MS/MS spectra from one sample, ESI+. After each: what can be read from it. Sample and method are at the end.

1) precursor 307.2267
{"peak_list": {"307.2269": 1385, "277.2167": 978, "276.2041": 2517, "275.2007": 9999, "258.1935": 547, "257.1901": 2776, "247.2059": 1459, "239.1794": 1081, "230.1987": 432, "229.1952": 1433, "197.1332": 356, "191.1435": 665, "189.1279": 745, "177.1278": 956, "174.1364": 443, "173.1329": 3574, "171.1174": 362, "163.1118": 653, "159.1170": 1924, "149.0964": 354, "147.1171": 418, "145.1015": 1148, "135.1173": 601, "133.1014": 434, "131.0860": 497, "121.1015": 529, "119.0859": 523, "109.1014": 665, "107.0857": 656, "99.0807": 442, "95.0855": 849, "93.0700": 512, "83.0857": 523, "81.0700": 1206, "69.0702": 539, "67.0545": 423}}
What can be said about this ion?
Composition C19H31O3+; not identified further. (p = 1.00). tR 5.4 min.
Annotated peaks: 307.2269 C19H31O3+ precursor; 277.2167 C18H29O2+ loss of CH2O; 275.2007 C18H27O2+ loss of CH4O; 257.1901 C18H25O+ loss of CH6O2; 247.2059 C17H27O+ loss of C2H4O2; 239.1794 C18H23+ loss of CH8O3; 229.1952 C17H25+ loss of C2H6O3; 191.1435 C13H19O+; 189.1279 C13H17O+; 177.1278 C12H17O+; 173.1329 C13H17+; 163.1118 C11H15O+; 159.1170 C12H15+; 147.1171 C11H15+; 145.1015 C11H13+; 135.1173 C10H15+; 133.1014 C10H13+; 131.0860 C10H11+; 121.1015 C9H13+; 119.0859 C9H11+; 109.1014 C8H13+; 107.0857 C8H11+; 99.0807 C6H11O+; 95.0855 C7H11+; 93.0700 C7H9+; 83.0857 C6H11+; 81.0700 C6H9+; 69.0702 C5H9+; 67.0545 C5H7+
Candidates for C19H30O3 [M+H]+, with the chance of each: 0.08 CCC=CCC1=C(CCCCCCCC(=O)OC)CCC1=O (in silico); 0.05 CCCCC=CC1=C(CCCCCCC(=O)OC)C(=O)CC1; 0.05 CCCC=CC1=C(CCCCCCCC(=O)OC)C(=O)CC1; 0.82 none of these

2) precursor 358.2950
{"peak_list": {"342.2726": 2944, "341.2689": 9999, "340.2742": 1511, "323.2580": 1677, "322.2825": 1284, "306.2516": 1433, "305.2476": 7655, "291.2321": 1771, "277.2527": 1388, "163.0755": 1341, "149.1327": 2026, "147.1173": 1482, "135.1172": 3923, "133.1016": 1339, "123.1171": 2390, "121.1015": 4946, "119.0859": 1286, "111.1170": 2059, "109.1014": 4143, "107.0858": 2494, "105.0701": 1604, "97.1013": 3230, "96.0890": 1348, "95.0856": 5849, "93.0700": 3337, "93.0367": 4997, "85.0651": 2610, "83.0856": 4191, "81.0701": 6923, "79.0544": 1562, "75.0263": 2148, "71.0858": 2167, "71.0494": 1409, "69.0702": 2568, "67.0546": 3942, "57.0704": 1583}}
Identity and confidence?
Composition C20H40NO4+; not identified further. (p = 0.93). tR 5.4 min.
Annotated peaks: 341.2689 C20H37O4+ loss of NH3; 323.2580 C20H35O3+ loss of H2O + NH3; 305.2476 C20H33O2+ loss of 2 H2O + NH3; 291.2321 C19H31O2+ loss of CH9NO2; 277.2527 C19H33O+ loss of CH7NO3; 163.0755 C10H11O2+; 149.1327 C11H17+; 147.1173 C11H15+; 135.1172 C10H15+; 133.1016 C10H13+; 123.1171 C9H15+; 121.1015 C9H13+; 119.0859 C9H11+; 111.1170 C8H15+; 109.1014 C8H13+; 107.0858 C8H11+; 105.0701 C8H9+; 97.1013 C7H13+; 95.0856 C7H11+; 93.0700 C7H9+; 85.0651 C5H9O+; 83.0856 C6H11+; 81.0701 C6H9+; 79.0544 C6H7+; 71.0858 C5H11+; 71.0494 C4H7O+; 69.0702 C5H9+; 67.0546 C5H7+; 57.0704 C4H9+

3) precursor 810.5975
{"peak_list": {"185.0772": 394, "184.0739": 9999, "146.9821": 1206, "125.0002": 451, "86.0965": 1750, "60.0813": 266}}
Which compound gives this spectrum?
Likely formula C46H84NO8P ([M+H]+, ion C46H85NO8P+). Likely class: Glycerophospholipids. (p = 0.94). tR 5.4 min.
Annotated peaks: 184.0739 C5H15NO4P+; 125.0002 C2H6O4P+; 86.0965 C5H12N+

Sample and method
Species: Mus musculus
MS platform: Q Exactive
Sample metadata: material: blood plasma; time: 10 weeks
Dataset: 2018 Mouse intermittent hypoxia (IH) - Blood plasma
Keywords: intermittent hypoxia, Blood plasma
